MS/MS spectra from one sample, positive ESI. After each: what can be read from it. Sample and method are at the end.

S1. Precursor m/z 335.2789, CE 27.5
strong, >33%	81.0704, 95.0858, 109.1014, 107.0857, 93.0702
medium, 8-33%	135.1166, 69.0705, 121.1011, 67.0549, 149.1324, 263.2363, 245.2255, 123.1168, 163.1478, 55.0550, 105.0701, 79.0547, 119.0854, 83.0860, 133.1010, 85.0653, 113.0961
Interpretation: C18H39O5+; most likely C18H38O5 as [M+H]+. No structure assigned. Likely class: Fatty Acyls. Estimated probability 0.96.
Annotated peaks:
  263.2363 = C18H31O+ (H8O4 lost)
  245.2255 = C18H29+ (H10O5 lost)
  163.1478 = C12H19+ (C6H20O5 lost)
  149.1324 = C11H17+ (C7H22O5 lost)
  135.1166 = C10H15+
  133.1010 = C10H13+
  123.1168 = C9H15+
  121.1011 = C9H13+
  119.0854 = C9H11+
  113.0961 = C7H13O+
  109.1014 = C8H13+
  107.0857 = C8H11+
  105.0701 = C8H9+
  95.0858 = C7H11+
  93.0702 = C7H9+
  85.0653 = C5H9O+
  83.0860 = C6H11+
  81.0704 = C6H9+
  79.0547 = C6H7+
  69.0705 = C5H9+
  67.0549 = C5H7+
  55.0550 = C4H7+

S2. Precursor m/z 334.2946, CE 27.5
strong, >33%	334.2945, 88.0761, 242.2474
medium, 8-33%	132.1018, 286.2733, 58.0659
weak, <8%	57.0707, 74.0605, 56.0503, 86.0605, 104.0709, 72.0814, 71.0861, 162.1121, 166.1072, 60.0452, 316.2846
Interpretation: Composition C18H40NO4+; not identified further. Estimated probability 0.97.
Annotated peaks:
  334.2945 = C18H40NO4+ precursor
  316.2846 = C18H38NO3+ (H2O lost)
  286.2733 = C17H36NO2+ (CH4O2 lost)
  242.2474 = C15H32NO+ (C3H8O3 lost)
  166.1072 = C6H16NO4+ (C12H24 lost)
  162.1121 = C7H16NO3+ (C11H24O lost)
  132.1018 = C6H14NO2+
  104.0709 = C4H10NO2+
  88.0761 = C4H10NO+
  86.0605 = C4H8NO+
  74.0605 = C3H8NO+
  72.0814 = C4H10N+
  71.0861 = C5H11+
  60.0452 = C2H6NO+
  58.0659 = C3H8N+
  57.0707 = C4H9+
  56.0503 = C3H6N+

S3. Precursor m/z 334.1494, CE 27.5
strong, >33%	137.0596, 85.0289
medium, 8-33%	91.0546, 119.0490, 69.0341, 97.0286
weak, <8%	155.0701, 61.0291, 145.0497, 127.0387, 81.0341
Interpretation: C14H24NO8+; most likely C14H20O8 as [M+NH4]+. No structure assigned. Estimated probability 0.99.
Annotated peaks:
  155.0701 = C8H11O3+ (C6H13NO5 lost)
  145.0497 = C6H9O4+ (C8H15NO4 lost)
  137.0596 = C8H9O2+ (C6H15NO6 lost)
  127.0387 = C6H7O3+
  119.0490 = C8H7O+
  97.0286 = C5H5O2+
  91.0546 = C7H7+
  85.0289 = C4H5O2+
  81.0341 = C5H5O+
  69.0341 = C4H5O+
  61.0291 = C2H5O2+
Structure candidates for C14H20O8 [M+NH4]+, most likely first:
  0.20 2-Hydroxy-4-(2-hydroxyethyl)phenyl-beta-D-glucopyranoside, OCCc1ccc(OC2OC(CO)C(O)C(O)C2O)c(O)c1
  0.09 Cimidahurinine, OCCc1ccc(O)c(OC2OC(CO)C(O)C(O)C2O)c1
  0.71 not listed

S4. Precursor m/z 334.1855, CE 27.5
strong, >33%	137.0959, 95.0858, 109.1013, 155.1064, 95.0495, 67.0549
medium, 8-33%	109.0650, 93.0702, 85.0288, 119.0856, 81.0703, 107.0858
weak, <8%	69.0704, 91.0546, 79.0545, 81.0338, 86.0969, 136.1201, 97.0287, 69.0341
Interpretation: Composition C15H28NO7+; not identified further. Estimated probability 1.00.
Annotated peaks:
  155.1064 = C9H15O2+ (C6H13NO5 lost)
  137.0959 = C9H13O+ (C6H15NO6 lost)
  119.0856 = C9H11+
  109.1013 = C8H13+
  109.0650 = C7H9O+
  107.0858 = C8H11+
  97.0287 = C5H5O2+
  95.0858 = C7H11+
  95.0495 = C6H7O+
  93.0702 = C7H9+
  91.0546 = C7H7+
  85.0288 = C4H5O2+
  81.0703 = C6H9+
  81.0338 = C5H5O+
  79.0545 = C6H7+
  69.0704 = C5H9+
  69.0341 = C4H5O+
  67.0549 = C5H7+

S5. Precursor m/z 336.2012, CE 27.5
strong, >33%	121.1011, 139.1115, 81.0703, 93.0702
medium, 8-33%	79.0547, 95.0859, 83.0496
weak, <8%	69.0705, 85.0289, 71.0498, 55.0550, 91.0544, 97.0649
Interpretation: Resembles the [M+NH4]+ spectrum of 2-[(2E)-4-hydroxy-3,7-dimethylocta-2,6-dienoxy]-6-(hydroxymethyl)oxane-3,4,5-triol (CC(C)=CCC(O)C(C)=CCOC1OC(CO)C(O)C(O)C1O, m/z 350.2173); the precursor differs by -CH2. Likely C15H26O7, observed as [M+NH4]+. Most simply one CH2 fewer (demethylated form or lower homolog), position undetermined. The scaffold is a hypothesis.
Annotated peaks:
  139.1115 = C9H15O+ (C6H15NO6 lost)
  121.1011 = C9H13+
  97.0649 = C6H9O+
  95.0859 = C7H11+
  93.0702 = C7H9+
  91.0544 = C7H7+
  85.0289 = C4H5O2+
  83.0496 = C5H7O+
  81.0703 = C6H9+
  79.0547 = C6H7+
  71.0498 = C4H7O+
  69.0705 = C5H9+
  55.0550 = C4H7+

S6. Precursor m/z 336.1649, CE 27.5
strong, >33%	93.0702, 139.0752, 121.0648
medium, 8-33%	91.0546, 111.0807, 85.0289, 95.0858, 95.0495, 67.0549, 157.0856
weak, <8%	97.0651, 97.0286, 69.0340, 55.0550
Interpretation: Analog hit: 2-Hydroxy-4-(2-hydroxyethyl)phenyl-beta-D-glucopyranoside | OCCc1ccc(OC2OC(CO)C(O)C(O)C2O)c(O)c1 | [M+NH4]+ | delta +2.0157 | +H2. Formula C14H22O8, [M+NH4]+. The scaffold is a hypothesis.
Annotated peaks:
  157.0856 = C8H13O3+ (C6H13NO5 lost)
  139.0752 = C8H11O2+ (C6H15NO6 lost)
  121.0648 = C8H9O+
  111.0807 = C7H11O+
  97.0286 = C5H5O2+
  93.0702 = C7H9+
  91.0546 = C7H7+
  85.0289 = C4H5O2+
  69.0340 = C4H5O+
  67.0549 = C5H7+
  55.0550 = C4H7+

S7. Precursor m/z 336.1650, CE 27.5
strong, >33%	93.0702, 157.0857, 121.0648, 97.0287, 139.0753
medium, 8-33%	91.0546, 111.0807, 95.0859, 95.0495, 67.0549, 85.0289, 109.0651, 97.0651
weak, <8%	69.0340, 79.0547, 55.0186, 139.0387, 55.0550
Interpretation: C14H26NO8+; most likely C14H22O8 as [M+NH4]+. No structure assigned. Estimated probability 0.98.
Annotated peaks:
  157.0857 = C8H13O3+ (C6H13NO5 lost)
  139.0753 = C8H11O2+ (C6H15NO6 lost)
  139.0387 = C7H7O3+ (C7H19NO5 lost)
  121.0648 = C8H9O+
  111.0807 = C7H11O+
  109.0651 = C7H9O+
  97.0651 = C6H9O+
  97.0287 = C5H5O2+
  95.0859 = C7H11+
  95.0495 = C6H7O+
  93.0702 = C7H9+
  91.0546 = C7H7+
  85.0289 = C4H5O2+
  79.0547 = C6H7+
  69.0340 = C4H5O+
  67.0549 = C5H7+
  55.0550 = C4H7+
  55.0186 = C3H3O+

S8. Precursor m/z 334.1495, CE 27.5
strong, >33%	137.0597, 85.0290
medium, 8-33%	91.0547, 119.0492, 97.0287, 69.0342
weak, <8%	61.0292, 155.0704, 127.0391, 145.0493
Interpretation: C14H24NO8+; most likely C14H20O8 as [M+NH4]+. No structure assigned. Estimated probability 0.99.
Annotated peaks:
  155.0704 = C8H11O3+ (C6H13NO5 lost)
  145.0493 = C6H9O4+ (C8H15NO4 lost)
  137.0597 = C8H9O2+ (C6H15NO6 lost)
  127.0391 = C6H7O3+
  119.0492 = C8H7O+
  97.0287 = C5H5O2+
  91.0547 = C7H7+
  85.0290 = C4H5O2+
  69.0342 = C4H5O+
  61.0292 = C2H5O2+
Structure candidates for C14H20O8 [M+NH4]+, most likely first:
  0.20 2-Hydroxy-4-(2-hydroxyethyl)phenyl-beta-D-glucopyranoside, OCCc1ccc(OC2OC(CO)C(O)C(O)C2O)c(O)c1
  0.09 Cimidahurinine, OCCc1ccc(O)c(OC2OC(CO)C(O)C(O)C2O)c1
  0.71 not listed

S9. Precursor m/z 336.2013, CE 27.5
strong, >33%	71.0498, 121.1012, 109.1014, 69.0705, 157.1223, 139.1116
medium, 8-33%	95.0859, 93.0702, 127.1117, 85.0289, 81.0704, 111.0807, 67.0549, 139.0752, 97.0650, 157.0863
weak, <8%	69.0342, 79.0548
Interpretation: C15H30NO7+; most likely C15H26O7 as [M+NH4]+. No structure assigned. Estimated probability 0.97.
Annotated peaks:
  157.1223 = C9H17O2+ (C6H13NO5 lost)
  157.0863 = C8H13O3+ (C7H17NO4 lost)
  139.1116 = C9H15O+ (C6H15NO6 lost)
  139.0752 = C8H11O2+ (C7H19NO5 lost)
  127.1117 = C8H15O+
  121.1012 = C9H13+
  111.0807 = C7H11O+
  109.1014 = C8H13+
  97.0650 = C6H9O+
  95.0859 = C7H11+
  93.0702 = C7H9+
  85.0289 = C4H5O2+
  81.0704 = C6H9+
  79.0548 = C6H7+
  71.0498 = C4H7O+
  69.0705 = C5H9+
  69.0342 = C4H5O+
  67.0549 = C5H7+

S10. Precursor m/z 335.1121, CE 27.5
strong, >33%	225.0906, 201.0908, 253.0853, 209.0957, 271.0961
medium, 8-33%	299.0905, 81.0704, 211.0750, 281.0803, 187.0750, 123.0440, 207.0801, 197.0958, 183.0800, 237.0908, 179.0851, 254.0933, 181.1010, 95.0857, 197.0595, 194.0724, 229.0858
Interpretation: C17H19O7+; most likely C17H18O7 as [M+H]+. No structure assigned. Estimated probability 0.92.
Annotated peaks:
  299.0905 = C17H15O5+ (2 H2O lost)
  281.0803 = C17H13O4+ (3 H2O lost)
  271.0961 = C16H15O4+ (CH2O2 + H2O lost)
  254.0933 = C16H14O3+•
  253.0853 = C16H13O3+ (CH6O4 lost)
  237.0908 = C16H13O2+ (CH6O5 lost)
  229.0858 = C14H13O3+ (C3H6O4 lost)
  225.0906 = C15H13O2+ (C2H6O5 lost)
  211.0750 = C14H11O2+ (C3H8O5 lost)
  209.0957 = C15H13O+ (C2H6O6 lost)
  207.0801 = C15H11O+ (C2H8O6 lost)
  201.0908 = C13H13O2+ (C4H6O5 lost)
  197.0958 = C14H13O+ (C3H6O6 lost)
  197.0595 = C13H9O2+ (C4H10O5 lost)
  194.0724 = C14H10O+•
  187.0750 = C12H11O2+ (C5H8O5 lost)
  183.0800 = C13H11O+ (C4H8O6 lost)
  181.1010 = C14H13+ (C3H6O7 lost)
  179.0851 = C14H11+ (C3H8O7 lost)
  123.0440 = C7H7O2+
  95.0857 = C7H11+
  81.0704 = C6H9+

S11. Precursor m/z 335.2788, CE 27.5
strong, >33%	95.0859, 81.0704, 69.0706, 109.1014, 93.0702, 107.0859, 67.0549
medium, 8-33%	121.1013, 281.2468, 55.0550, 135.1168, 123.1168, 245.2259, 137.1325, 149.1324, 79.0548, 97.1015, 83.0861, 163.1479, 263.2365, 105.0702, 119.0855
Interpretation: C18H39O5+; most likely C18H38O5 as [M+H]+. No structure assigned. Estimated probability 0.95.
Annotated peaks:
  281.2468 = C18H33O2+ (3 H2O lost)
  263.2365 = C18H31O+ (H8O4 lost)
  245.2259 = C18H29+ (H10O5 lost)
  163.1479 = C12H19+ (C6H20O5 lost)
  149.1324 = C11H17+ (C7H22O5 lost)
  137.1325 = C10H17+ (C8H22O5 lost)
  135.1168 = C10H15+
  123.1168 = C9H15+
  121.1013 = C9H13+
  119.0855 = C9H11+
  109.1014 = C8H13+
  107.0859 = C8H11+
  105.0702 = C8H9+
  97.1015 = C7H13+
  95.0859 = C7H11+
  93.0702 = C7H9+
  83.0861 = C6H11+
  81.0704 = C6H9+
  79.0548 = C6H7+
  69.0706 = C5H9+
  67.0549 = C5H7+
  55.0550 = C4H7+

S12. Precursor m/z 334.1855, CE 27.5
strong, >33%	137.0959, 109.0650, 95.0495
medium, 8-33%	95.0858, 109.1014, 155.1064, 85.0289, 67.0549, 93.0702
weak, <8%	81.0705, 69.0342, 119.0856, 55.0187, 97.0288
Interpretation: C15H28NO7+; most likely C15H24O7 as [M+NH4]+. No structure assigned. Estimated probability 0.99.
Annotated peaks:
  155.1064 = C9H15O2+ (C6H13NO5 lost)
  137.0959 = C9H13O+ (C6H15NO6 lost)
  119.0856 = C9H11+
  109.1014 = C8H13+
  109.0650 = C7H9O+
  97.0288 = C5H5O2+
  95.0858 = C7H11+
  95.0495 = C6H7O+
  93.0702 = C7H9+
  85.0289 = C4H5O2+
  81.0705 = C6H9+
  69.0342 = C4H5O+
  67.0549 = C5H7+
  55.0187 = C3H3O+

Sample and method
Study organism: Cercis glabra
Mass spectrometer: Q Exactive
Dataset: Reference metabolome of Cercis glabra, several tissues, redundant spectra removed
